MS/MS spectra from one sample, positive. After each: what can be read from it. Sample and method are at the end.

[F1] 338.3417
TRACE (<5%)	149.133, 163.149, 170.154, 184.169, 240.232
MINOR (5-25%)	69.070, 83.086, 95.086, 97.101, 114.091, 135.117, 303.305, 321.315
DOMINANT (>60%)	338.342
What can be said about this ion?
Tentative: FA 22:1 amide (C22H43NO, [M+H]+). The chain is known only by its carbons and double bonds. Belongs to fatty acid amide. Retention time: 18.9 min.

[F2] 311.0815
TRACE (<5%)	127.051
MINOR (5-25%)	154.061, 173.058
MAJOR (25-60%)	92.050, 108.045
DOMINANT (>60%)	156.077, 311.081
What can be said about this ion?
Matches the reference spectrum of Sulfadimethoxine. Formula C12H14N4O4S, ion [M+H]+, structure O=S(=O)(Nc1cc(OC)nc(OC)n1)c1ccc(N)cc1. (Benzene and substituted derivatives). Retention time: 7.0 min.

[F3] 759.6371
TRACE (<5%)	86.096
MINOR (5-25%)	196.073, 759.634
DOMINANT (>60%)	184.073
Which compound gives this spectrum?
Likely formula C43H87N2O6P ([M+H]+, ion C43H88N2O6P+). Likely class: Sphingolipids. Retention time: 23.9 min.

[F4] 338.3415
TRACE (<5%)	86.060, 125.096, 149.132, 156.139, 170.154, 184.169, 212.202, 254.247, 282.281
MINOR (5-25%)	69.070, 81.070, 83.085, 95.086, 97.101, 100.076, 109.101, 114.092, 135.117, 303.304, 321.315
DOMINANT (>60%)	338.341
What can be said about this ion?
Tentative: FA 22:1 amide (C22H43NO, [M+H]+). Belongs to fatty acid amide. Retention time: 18.9 min.

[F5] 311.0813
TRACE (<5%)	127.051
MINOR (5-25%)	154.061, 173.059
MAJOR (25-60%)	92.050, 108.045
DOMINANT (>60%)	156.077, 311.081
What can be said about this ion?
[M+H]+ of Sulfadimethoxine (C12H14N4O4S); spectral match. COc1cc(NS(=O)(=O)c2ccc(N)cc2)nc(OC)n1. Compound class: Benzenoids > Benzene and substituted derivatives. Retention time: 7.0 min.

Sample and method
Acquired on: impact II
Sample metadata: run type: blank
Data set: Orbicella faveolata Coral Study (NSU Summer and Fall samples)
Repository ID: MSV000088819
